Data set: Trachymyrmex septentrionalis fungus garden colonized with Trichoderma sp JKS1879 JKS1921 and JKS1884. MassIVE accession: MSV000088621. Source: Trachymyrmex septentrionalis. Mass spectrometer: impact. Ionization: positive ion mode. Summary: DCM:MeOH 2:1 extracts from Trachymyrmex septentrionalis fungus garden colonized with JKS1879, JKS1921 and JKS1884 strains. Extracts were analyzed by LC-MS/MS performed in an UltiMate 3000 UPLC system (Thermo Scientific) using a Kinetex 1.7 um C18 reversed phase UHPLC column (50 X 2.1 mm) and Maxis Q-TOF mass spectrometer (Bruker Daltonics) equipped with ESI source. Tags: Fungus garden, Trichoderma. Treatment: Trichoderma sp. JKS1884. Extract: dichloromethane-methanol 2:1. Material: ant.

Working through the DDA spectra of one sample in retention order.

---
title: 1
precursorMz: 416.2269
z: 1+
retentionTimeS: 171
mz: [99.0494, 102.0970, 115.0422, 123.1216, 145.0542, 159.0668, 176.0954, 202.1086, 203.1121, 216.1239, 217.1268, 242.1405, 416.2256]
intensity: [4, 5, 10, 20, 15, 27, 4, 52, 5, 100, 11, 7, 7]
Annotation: C20H34NO8+; most likely C20H33NO8 as [M+H]+. No structure assigned. Confidence 0.98.
Fragment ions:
- 115.0422 C8H5N+•
- 145.0542 C9H7NO+•
- 159.0668 C7H11O4+
- 202.1086 C9H16NO4+
- 216.1239 C10H18NO4+
- 242.1405 C12H20NO4+
- 416.2256 precursor
Ranked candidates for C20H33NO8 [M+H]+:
- COC(=O)CCC(=O)OCCN1C(C)(C)CC(OC(=O)CCC(=O)O)CC1(C)C (in silico), p=0.17
- other, p=0.83

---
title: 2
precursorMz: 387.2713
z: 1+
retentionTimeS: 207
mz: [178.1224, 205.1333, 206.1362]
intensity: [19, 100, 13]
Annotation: Ion formula C20H36N4NaO2+; adduct and structure open. Confidence 0.98.

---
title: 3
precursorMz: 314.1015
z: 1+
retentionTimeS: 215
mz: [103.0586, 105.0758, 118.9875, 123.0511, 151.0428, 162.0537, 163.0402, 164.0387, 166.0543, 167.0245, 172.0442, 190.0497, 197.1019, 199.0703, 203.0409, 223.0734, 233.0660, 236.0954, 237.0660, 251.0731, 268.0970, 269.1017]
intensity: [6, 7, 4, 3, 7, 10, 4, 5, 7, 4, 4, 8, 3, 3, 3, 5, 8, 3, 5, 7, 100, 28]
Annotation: C17H16NO5+; most likely C17H15NO5 as [M+H]+. No structure assigned. Class: Carboxylic acids and derivatives. Confidence 0.92.
Fragment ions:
- 163.0402 C9H7O3+
- 190.0497 C10H8NO3+
- 251.0731 C16H11O3+ (CH5NO2 lost)
- 268.0970 C16H14NO3+ (CH2O2 lost)
Ranked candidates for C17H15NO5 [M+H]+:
- O=C(O)C(Cc1ccccc1)N1Cc2c(O)cc(O)cc2C1=O (in silico), p=0.19
- other, p=0.81

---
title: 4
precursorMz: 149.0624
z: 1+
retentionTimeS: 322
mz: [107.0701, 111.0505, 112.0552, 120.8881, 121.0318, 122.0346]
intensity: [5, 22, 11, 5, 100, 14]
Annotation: C6H13O2S+; most likely C6H12O2S as [M+H]+. No structure assigned. Confidence 0.95.
Fragment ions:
- 121.0318 C4H9O2S+ (C2H4 lost)
Ranked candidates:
- Ethyl 3-mercaptobutyrate, CCOC(=O)CC(C)S as [M+H]+, p=0.16
- (2-ethoxy-2-oxoethyl)dimethylsulfanium, CCOC(=O)C[S+](C)C as [M]+, p=0.06
- CCOC(=O)CCSC as [M+H]+, p=0.04
- other, p=0.74

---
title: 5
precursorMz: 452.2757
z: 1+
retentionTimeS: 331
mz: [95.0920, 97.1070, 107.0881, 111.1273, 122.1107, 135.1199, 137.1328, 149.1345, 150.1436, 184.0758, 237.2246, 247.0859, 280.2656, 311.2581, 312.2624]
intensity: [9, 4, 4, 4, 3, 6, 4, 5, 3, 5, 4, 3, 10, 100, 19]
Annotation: Lipid: LPE 16:1 (C21H42NO7P, [M+H]+).
Fragment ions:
- 137.1328 C10H17+
- 149.1345 C11H17+
- 280.2656 C18H34NO+
- 311.2581 C19H35O3+

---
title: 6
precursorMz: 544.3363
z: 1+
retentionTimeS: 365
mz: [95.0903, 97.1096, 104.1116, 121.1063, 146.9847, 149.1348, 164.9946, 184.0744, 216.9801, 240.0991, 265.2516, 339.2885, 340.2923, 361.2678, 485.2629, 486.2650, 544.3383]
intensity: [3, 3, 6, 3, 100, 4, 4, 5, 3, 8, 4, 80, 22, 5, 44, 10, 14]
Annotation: C26H52NNaO7P+; most likely C26H52NO7P as [M+Na]+. No structure assigned. Class: Glycerophospholipids. Confidence 0.96.
Fragment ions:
- 146.9847 C4H4O4P+
- 265.2516 C16H34NaO+
- 339.2885 C19H40NaO3+
- 485.2629 C23H43NaO7P+ (C3H9N lost)
- 544.3383 precursor

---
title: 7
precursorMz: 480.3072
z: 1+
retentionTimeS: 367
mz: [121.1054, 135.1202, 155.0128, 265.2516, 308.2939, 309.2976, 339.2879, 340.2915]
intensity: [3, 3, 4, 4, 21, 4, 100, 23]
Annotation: [M+H]+ of LPE 18:1, C23H46NO7P (rule-based lipid annotation). Double-bond position and branching are not determined.

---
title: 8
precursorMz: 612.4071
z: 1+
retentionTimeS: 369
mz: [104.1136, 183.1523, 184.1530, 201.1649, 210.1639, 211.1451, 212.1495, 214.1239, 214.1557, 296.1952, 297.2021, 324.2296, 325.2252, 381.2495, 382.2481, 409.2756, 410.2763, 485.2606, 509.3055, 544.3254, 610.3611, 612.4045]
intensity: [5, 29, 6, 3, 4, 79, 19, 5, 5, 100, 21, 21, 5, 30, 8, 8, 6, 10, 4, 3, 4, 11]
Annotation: Ion formula C29H54N7O7+; adduct and structure open. Confidence 0.90.
Fragment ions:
- 211.1451 C11H19N2O2+
- 214.1239 C14H16NO+
- 296.1952 C10H26N5O5+
- 324.2296 C17H30N3O3+
- 382.2481 C18H32N5O4+
- 485.2606 C20H35N7O7+•
- 612.4045 precursor

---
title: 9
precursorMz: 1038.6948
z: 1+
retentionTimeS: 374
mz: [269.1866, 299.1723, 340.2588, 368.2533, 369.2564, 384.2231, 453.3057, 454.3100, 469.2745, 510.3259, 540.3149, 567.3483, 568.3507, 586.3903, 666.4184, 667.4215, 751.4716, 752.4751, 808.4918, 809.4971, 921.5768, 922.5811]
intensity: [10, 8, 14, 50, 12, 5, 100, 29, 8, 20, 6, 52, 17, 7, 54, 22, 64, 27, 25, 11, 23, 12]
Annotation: C50H92N11O12+; most likely C50H91N11O12 as [M+H]+. No structure assigned. Class: Polypeptides. Confidence 0.97.
Fragment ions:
- 922.5811 C43H76N11O11+
Ranked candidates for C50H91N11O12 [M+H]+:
- CCCCCCCC(=O)NC(C)(C)C(=O)NCC(=O)NC(C(=O)NC(C)(C)C(=O)NCC(=O)NCC(=O)NC(C(=O)NC(C)(C)C(=O)NCC(=O)NC(C(=O)NC(CO)CC(C)C)C(C)CC)C(C)C)C(C)C, p=0.48
- other, p=0.52

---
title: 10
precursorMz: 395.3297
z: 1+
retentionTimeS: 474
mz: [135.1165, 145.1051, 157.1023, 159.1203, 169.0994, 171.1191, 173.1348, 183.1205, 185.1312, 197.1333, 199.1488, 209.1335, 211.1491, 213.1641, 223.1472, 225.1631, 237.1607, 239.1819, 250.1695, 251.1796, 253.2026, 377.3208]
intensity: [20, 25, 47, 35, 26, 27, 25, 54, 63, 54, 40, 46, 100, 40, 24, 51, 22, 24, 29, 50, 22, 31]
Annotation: Ion formula C28H43O+; adduct and structure open. Class: Steroids and steroid derivatives. Confidence 1.00.
Fragment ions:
- 135.1165 C10H15+
- 157.1023 C12H13+
- 171.1191 C13H15+
- 173.1348 C13H17+
- 197.1333 C15H17+
- 199.1488 C15H19+
- 209.1335 C16H17+
- 211.1491 C16H19+
- 213.1641 C16H21+
- 239.1819 C18H23+
- 251.1796 C19H23+
- 377.3208 C28H41+ (H2O lost)
Ranked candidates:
- Cerevisterol, CC(C)C(C)C=CC(C)C1CCC2C3=CC(O)C4(O)CC(O)CCC4(C)C3CCC21C as [M+H-2H2O]+, p=0.21
- ergosta-5,7,22,24(28)-tetraen-3beta-ol, C=C(C=CC(C)C1CCC2C3=CC=C4CC(O)CCC4(C)C3CCC21C)C(C)C as [M+H]+, p=0.14
- 2beta,3beta,12alpha-trihydroxyergosta-7,22-diene, CC(C)C(C)C=CC(C)C1CCC2C3=CCC4CC(O)C(O)CC4(C)C3CC(O)C21C as [M+H-2H2O]+, p=0.06
- other, p=0.59

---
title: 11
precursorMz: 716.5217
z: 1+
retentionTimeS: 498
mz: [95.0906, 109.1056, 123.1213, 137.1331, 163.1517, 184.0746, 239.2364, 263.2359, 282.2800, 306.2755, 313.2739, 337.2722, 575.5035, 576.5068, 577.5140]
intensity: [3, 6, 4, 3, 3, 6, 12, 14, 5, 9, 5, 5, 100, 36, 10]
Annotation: Ion formula C39H75NO8P+; adduct and structure open. Class: Glycerophospholipids. Confidence 1.00.
Fragment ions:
- 184.0746 C5H15NO4P+
- 239.2364 C16H31O+
- 282.2800 C18H36NO+
- 313.2739 C19H37O3+
- 575.5035 C37H67O4+

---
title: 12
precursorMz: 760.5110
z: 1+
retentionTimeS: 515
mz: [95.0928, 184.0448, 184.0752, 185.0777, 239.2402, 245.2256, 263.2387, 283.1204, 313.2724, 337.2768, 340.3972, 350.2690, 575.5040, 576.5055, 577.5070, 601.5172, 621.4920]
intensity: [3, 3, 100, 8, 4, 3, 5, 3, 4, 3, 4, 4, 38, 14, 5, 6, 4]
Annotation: Fragments are those of a phosphatidylserine. Mass fits PS 34:2, C40H74NO10P, as [M+H]+. Only the total of carbons and double bonds is known.
Fragment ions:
- 263.2387 C18H31O+
- 350.2690 C21H36NO3+
- 575.5040 C37H67O4+

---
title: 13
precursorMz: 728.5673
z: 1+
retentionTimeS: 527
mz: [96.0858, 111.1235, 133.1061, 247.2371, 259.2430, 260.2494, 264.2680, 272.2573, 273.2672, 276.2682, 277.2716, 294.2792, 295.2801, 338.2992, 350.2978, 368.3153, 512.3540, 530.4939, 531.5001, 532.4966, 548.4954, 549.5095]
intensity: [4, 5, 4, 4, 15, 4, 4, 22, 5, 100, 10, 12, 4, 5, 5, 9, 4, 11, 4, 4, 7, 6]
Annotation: [M+H]+ of HexCer 35:2;O3, C41H77NO9. Confidence 0.91.
Fragment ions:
- 259.2430 C19H31+
- 264.2680 C18H34N+
- 276.2682 C19H34N+
- 294.2792 C19H36NO+
- 368.3153 C22H42NO3+
- 530.4939 C35H64NO2+
- 548.4954 C31H66NO6+
- 549.5095 C39H65O+

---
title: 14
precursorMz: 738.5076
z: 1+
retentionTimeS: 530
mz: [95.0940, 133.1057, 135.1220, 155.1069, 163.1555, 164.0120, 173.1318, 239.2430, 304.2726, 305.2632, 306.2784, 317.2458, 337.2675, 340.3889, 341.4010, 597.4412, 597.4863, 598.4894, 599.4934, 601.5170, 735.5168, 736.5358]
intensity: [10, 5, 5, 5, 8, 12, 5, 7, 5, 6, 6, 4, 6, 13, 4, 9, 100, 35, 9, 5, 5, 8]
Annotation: Level 3: PE 36:5 | C41H72NO8P | [M+H]+.
Fragment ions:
- 155.1069 C9H15O2+
- 164.0120 C4H7NO4P+
- 306.2784 C20H36NO+

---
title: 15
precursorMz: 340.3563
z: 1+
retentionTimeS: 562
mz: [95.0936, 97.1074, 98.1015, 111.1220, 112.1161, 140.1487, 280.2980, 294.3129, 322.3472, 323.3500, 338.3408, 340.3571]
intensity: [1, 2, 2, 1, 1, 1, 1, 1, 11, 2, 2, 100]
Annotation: C22H46NO+; most likely C22H45NO as [M+H]+. No structure assigned. Confidence 0.91.
Fragment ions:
- 322.3472 C22H44N+ (H2O lost)
- 340.3571 precursor
Ranked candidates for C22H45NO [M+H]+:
- 2-[[(Z)-icos-11-enyl]amino]ethanol, CCCCCCCCC=CCCCCCCCCCCNCCO, p=0.15
- 3-(nonadec-1-enylamino)propan-1-ol, CCCCCCCCCCCCCCCCCC=CNCCCO, p=0.06
- CCCCCCCCCCCCCCCCC1CCC(O)C(C)N1 (in silico), p=0.03
- other, p=0.76

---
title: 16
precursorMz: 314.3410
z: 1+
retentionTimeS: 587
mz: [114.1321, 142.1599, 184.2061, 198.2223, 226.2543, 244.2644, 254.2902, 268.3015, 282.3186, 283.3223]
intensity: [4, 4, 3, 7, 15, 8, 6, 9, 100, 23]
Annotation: C20H44NO+; most likely C20H43NO as [M+H]+. No structure assigned. Confidence 0.90.
Fragment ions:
- 142.1599 C9H20N+
- 198.2223 C13H28N+
- 226.2543 C15H32N+ (C5H12O lost)
- 244.2644 C15H34NO+ (C5H10 lost)
- 268.3015 C18H38N+ (C2H6O lost)
- 282.3186 C19H40N+ (CH4O lost)

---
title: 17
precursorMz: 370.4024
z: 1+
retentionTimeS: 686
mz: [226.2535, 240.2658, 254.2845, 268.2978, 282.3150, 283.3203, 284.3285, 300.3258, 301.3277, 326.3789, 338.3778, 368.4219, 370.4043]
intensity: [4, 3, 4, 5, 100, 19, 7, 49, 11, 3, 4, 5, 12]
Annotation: Ion formula C24H52NO+; adduct and structure open. Class: Organonitrogen compounds. Confidence 0.99.
Fragment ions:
- 226.2535 C15H32N+
- 282.3150 C19H40N+ (C5H12O lost)
- 300.3258 C19H42NO+ (C5H10 lost)
- 338.3778 C23H48N+ (CH4O lost)
- 370.4043 precursor

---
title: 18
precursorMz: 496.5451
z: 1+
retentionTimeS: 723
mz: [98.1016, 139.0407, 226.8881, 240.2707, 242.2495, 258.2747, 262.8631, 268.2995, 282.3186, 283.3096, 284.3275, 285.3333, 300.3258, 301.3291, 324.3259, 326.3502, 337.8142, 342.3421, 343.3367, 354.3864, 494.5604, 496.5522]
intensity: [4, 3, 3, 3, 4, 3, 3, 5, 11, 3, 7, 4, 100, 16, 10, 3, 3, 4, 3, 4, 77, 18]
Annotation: Ion formula C33H70NO+; adduct and structure open. Confidence 1.00.
Fragment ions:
- 242.2495 C15H32NO+
- 268.2995 C18H38N+
- 282.3186 C19H40N+
- 300.3258 C19H42NO+
- 496.5522 precursor

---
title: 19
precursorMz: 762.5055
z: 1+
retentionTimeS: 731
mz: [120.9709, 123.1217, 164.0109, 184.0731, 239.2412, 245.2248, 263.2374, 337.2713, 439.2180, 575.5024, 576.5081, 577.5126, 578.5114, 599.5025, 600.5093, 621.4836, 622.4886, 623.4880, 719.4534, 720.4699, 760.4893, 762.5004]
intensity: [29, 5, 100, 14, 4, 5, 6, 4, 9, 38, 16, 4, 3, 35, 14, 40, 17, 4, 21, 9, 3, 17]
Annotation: Ion formula C41H74NNaO8P+; adduct and structure open. Class: Glycerophospholipids. Confidence 0.95.
Fragment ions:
- 337.2713 C19H38NaO3+
- 719.4534 C38H67NNaO8P+•
- 762.5004 precursor

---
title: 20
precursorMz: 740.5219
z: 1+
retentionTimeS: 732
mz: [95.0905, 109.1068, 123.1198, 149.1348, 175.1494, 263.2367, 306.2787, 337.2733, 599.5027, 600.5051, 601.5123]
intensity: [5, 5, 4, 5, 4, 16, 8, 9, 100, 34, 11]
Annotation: Lipid: PE 36:4 (C41H74NO8P, [M+H]+).
Fragment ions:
- 175.1494 C13H19+
- 263.2367 C18H31O+
- 306.2787 C20H36NO+
- 337.2733 C21H37O3+
- 599.5027 C39H67O4+
